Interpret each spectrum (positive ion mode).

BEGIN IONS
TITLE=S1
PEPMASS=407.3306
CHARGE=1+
407.3309 100 precursor
199.1479 54 C15H19+
159.1164 49 C12H15+
95.0855 45 C7H11+
81.0700 39 C6H9+
107.0855 39 C8H11+
173.1324 37 C13H17+
145.1010 36 C11H13+
201.1638 34 C15H21+
121.1010 32 C9H13+
END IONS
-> Composition C29H43O+; not identified further. Eluted at 6.4 min.

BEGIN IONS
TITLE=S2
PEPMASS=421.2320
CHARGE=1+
421.2318 100 precursor
146.9815 48 C2H5NaO4P+
321.1430 36 C12H27NaO6P+
221.0547 16 C6H15NaO5P+
203.0441 5 C6H13NaO4P+
141.0884 2
END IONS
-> C18H39NaO7P+; most likely C18H39O7P as [M+Na]+. No structure assigned. Eluted at 6.5 min.
Chance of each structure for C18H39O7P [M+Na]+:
  0.17 Tri(butoxyethyl)phosphate, CCCCOCCOP(=O)(OCCOCCCC)OCCOCCCC
  0.83 none of these

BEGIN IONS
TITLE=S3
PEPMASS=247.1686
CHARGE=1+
201.1636 100 C15H21+ (loss of CH2O2)
247.1689 73 precursor
159.1166 36 C12H15+ (loss of C4H8O2)
145.1012 23 C11H13+
107.0854 19 C8H11+
119.0854 16 C9H11+
95.0853 14 C7H11+
173.1318 14 C13H17+ (loss of C3H6O2)
81.0700 12 C6H9+
121.1012 7 C9H13+
END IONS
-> Composition C16H23O2+; not identified further. Eluted at 6.5 min.
Chance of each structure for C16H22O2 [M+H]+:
  0.19 C=C1CCCC2(C)CC3OC(=O)C4(CC4)C3CC12
  0.03 CC1=C2C3OC(=O)C(C)(C)C3CCC2(C)C=CC1
  0.78 none of these

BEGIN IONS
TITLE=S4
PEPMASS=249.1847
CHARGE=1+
249.1845 100 precursor
193.1220 16 C12H17O2+ (loss of C4H8)
107.0854 4 C8H11+
231.1740 4 C16H23O+ (loss of H2O)
57.0702 3 C4H9+
81.0697 2 C6H9+
181.1548 2
93.0695 2 C7H9+
196.9620 2
137.0589 2 C8H9O2+
END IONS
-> Composition C16H25O2+; not identified further. Eluted at 6.3 min.

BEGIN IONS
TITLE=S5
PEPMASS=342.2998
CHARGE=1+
60.0448 100 C2H6NO+
342.3001 84 precursor
282.2788 54 C18H36NO+ (loss of C2H4O2)
264.2674 38 C18H34N+ (loss of C2H6O3)
161.1320 26 C12H17+
324.2895 22 C20H38NO2+ (loss of H2O)
102.0549 20 C4H8NO2+
265.2521 19 C18H33O+ (loss of C2H7NO2)
121.1010 18 C9H13+
300.2895 13 C18H38NO2+ (loss of C2H2O)
END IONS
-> Composition C20H40NO3+; not identified further. Eluted at 6.4 min.

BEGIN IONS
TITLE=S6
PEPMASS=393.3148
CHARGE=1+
393.3144 100 precursor
119.0855 35 C9H11+
163.1481 35 C12H19+
109.1010 32 C8H13+
107.0854 30 C8H11+
121.1010 27 C9H13+
375.3035 27 C28H39+ (loss of H2O)
95.0854 27 C7H11+
147.1166 26 C11H15+
161.1324 25 C12H17+
END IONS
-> Composition C28H41O+; not identified further. Eluted at 6.4 min.

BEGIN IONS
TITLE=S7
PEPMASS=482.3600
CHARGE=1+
104.1068 100 C5H14NO+
184.0733 15 C5H15NO4P+
86.0964 11 C5H12N+
124.9996 7 C2H6O4P+
60.0811 4 C3H10N+
105.1101 3
END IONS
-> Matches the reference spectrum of LPC O-16:0: C24H52NO6P, ion [M+H]+. Eluted at 6.4 min.

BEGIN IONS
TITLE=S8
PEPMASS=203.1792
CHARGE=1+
203.1796 100 precursor
147.1167 44 C11H15+ (loss of C4H8)
95.0853 37 C7H11+
133.1009 31 C10H13+ (loss of C5H10)
119.0853 22 C9H11+ (loss of C6H12)
161.1325 20 C12H17+ (loss of C3H6)
109.1011 20 C8H13+ (loss of C7H10)
121.1010 20 C9H13+ (loss of C6H10)
107.0856 18 C8H11+ (loss of C7H12)
105.0698 16 C8H9+ (loss of C7H14)
END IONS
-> Composition C15H23+; not identified further. Eluted at 6.4 min.

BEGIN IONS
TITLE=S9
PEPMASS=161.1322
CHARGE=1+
161.1324 100 precursor
119.0854 50 C9H11+ (loss of C3H6)
105.0696 26 C8H9+ (loss of C4H8)
133.1011 24 C10H13+ (loss of C2H4)
91.0541 3 C7H7+ (loss of C5H10)
119.9572 3
131.0848 2 C10H11+ (loss of C2H6)
69.0702 2 C5H9+ (loss of C7H8)
106.0729 2
END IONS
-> Composition C12H17+; not identified further. Eluted at 6.4 min.

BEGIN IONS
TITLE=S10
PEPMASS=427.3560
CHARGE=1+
219.1743 100 C15H23O+
161.1321 59 C12H17+
119.0854 57 C9H11+
201.1639 51 C15H21+
95.0855 50 C7H11+
133.1012 39 C10H13+
189.1642 37 C14H21+
109.1010 37 C8H13+
175.1479 31 C13H19+
159.1169 18 C12H15+
END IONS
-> Composition C29H47O2+; not identified further. Eluted at 6.5 min.

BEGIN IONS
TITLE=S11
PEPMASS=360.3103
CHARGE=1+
60.0447 100 C2H6NO+
282.2785 94 C18H36NO+ (loss of C2H6O3)
342.2998 89 C20H40NO3+ (loss of H2O)
264.2679 73 C18H34N+ (loss of C2H8O4)
324.2893 27 C20H38NO2+ (loss of 2 H2O)
102.0548 26 C4H8NO2+
265.2507 22
300.2875 17
86.0600 15 C4H8NO+
81.0700 10 C6H9+
END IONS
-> C20H41NO4, seen as [M+H]+: Cer 20:0;O3. Eluted at 6.4 min.

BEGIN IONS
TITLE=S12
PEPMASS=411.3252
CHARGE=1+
149.0959 100 C10H13O+
175.1490 29
109.1013 28 C8H13+
135.1172 27 C10H15+
119.0857 13 C9H11+
193.1589 12 C13H21O+
217.1595 12
133.1014 12 C10H13+
107.0858 12 C8H11+
147.1168 12 C11H15+
END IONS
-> Composition C28H43O2+; not identified further. Eluted at 6.4 min.

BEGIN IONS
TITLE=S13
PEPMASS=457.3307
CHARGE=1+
149.0961 100 C10H13O+
411.3258 35 C28H43O2+ (loss of CH2O2)
95.0854 34 C7H11+
109.1012 29 C8H13+
187.1479 28 C14H19+
161.1326 27 C12H17+
121.1011 26 C9H13+
189.1636 25 C14H21+
177.1635 24 C13H21+
119.0854 23 C9H11+
END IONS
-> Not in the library, but it fragments like Betulonic acid (C=C(C)C1CCC2(C(=O)O)CCC3(C)C(CCC4C5(C)CCC(=O)C(C)(C)C5CCC43C)C12) offset by +1.9793 = +O -CH2. Ion C29H45O4+, neutral C29H44O4. The scaffold is a hypothesis. Eluted at 6.1 min.

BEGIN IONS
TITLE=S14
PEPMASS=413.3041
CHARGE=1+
271.2053 100 C19H27O+
253.1944 66 C19H25+
157.1019 30 C12H13+
159.1179 21
109.1014 19 C8H13+
121.1015 19 C9H13+
147.1172 16 C11H15+
107.0857 10 C8H11+
145.1012 9 C11H13+
175.1119 9 C12H15O+
END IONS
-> Composition C27H41O3+; not identified further. Eluted at 6.5 min.
Chance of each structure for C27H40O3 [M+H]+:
  0.24 C=C1CCC2(OC1)OC1CC3C4CC=C5CCCC(O)C5(C)C4CCC3(C)C1C2C
  0.19 Episceptrumgenin, C=C1CCC2(OC1)OC1CC3C4CC=C5CC(O)CCC5(C)C4CCC3(C)C1C2C
  0.57 none of these

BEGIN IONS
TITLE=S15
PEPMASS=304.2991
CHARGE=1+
304.2991 100 precursor
91.0542 43 C7H7+
212.2374 22 C14H30N+ (loss of C7H8)
58.0655 19 C3H8N+
262.2525 18 C18H32N+ (loss of C3H6)
235.0863 5
90.9765 4
100.1324 4
77.8883 3
55.9187 3
END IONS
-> [M]+ of C21H38N: Benzododecinium, CCCCCCCCCCCC[N+](C)(C)Cc1ccccc1, or an isomer much like it. Likely class: Benzene and substituted derivatives. Eluted at 6.4 min.
Chance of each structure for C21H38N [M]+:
  0.92 Benzododecinium, CCCCCCCCCCCC[N+](C)(C)Cc1ccccc1
  0.08 none of these

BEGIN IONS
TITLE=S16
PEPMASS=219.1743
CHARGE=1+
219.1731 100 precursor
57.0703 26 C4H9+
119.0854 5 C9H11+
176.1432 4
201.1627 4 C15H21+ (loss of H2O)
163.1115 4 C11H15O+ (loss of C4H8)
82.9448 3
END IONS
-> Ion formula probably C15H23O+. Eluted at 6.6 min.

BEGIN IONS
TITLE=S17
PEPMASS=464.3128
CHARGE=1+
292.2992 100 C20H38N+
310.3092 56 C20H40NO+
464.3132 30 precursor
446.3025 18 C23H45NO5P+ (loss of H2O)
84.0810 13 C5H10N+
293.3029 13
95.0854 7 C7H11+
69.0703 7 C5H9+
67.0547 6 C5H7+
390.2813 4
END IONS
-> C23H47NO6P+; most likely C23H46NO6P as [M+H]+. No structure assigned. Eluted at 6.5 min.
Chance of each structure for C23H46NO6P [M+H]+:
  0.13 CCCCCC=CCC=CCCCCCCCCNCCOP(=O)(O)OCC(O)CO (in silico)
  0.87 none of these

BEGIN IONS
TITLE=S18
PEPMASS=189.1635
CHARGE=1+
189.1635 100 precursor
133.1008 38 C10H13+ (loss of C4H8)
119.0853 31 C9H11+ (loss of C5H10)
147.1165 29 C11H15+ (loss of C3H6)
95.0855 26 C7H11+ (loss of C7H10)
105.0698 22 C8H9+ (loss of C6H12)
161.1322 13 C12H17+ (loss of C2H4)
81.0699 13 C6H9+
149.0233 11
107.0853 8 C8H11+ (loss of C6H10)
END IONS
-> Composition C14H21+; not identified further. Eluted at 6.4 min.

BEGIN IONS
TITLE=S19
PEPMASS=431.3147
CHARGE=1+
271.2051 100 C19H27O+
253.1947 53 C19H25+
157.1012 18 C12H13+
413.3042 18 C27H41O3+ (loss of H2O)
272.2085 14
147.1165 13 C11H15+
121.1011 13 C9H13+
133.1008 11 C10H13+
113.0588 9 C6H9O2+
159.1169 6 C12H15+
END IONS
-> Composition C27H43O4+; not identified further. Eluted at 6.4 min.

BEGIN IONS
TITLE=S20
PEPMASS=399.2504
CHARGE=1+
57.0703 100 C4H9+ from *CCCC
199.0725 96 C6H16O5P+
101.0960 49 C6H13O+ from *CCOCCCC
55.0547 42 C4H7+
83.0857 34 C6H11+
98.9840 25 H4O4P+
299.1602 21
143.0103 19 C2H8O5P+
59.0496 5 C3H7O+
399.2516 4 precursor
END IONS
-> C18H39O7P, seen as [M+H]+; assigned to Tri(butoxyethyl)phosphate, CCCCOCCOP(=O)(OCCOCCCC)OCCOCCCC. Likely class: Organic phosphoric acids and derivatives. Eluted at 6.5 min.
Chance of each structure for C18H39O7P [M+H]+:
  0.97 Tri(butoxyethyl)phosphate, CCCCOCCOP(=O)(OCCOCCCC)OCCOCCCC
  0.03 none of these

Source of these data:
Organism or sample type: Rattus
Instrument: Q Exactive
Preparation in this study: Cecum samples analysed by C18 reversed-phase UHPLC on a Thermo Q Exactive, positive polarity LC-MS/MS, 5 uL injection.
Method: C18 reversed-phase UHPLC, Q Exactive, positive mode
Material: cecum
Title: SEED - Rat Cecum
Keywords: SEED, CMI, rat, cecum
MassIVE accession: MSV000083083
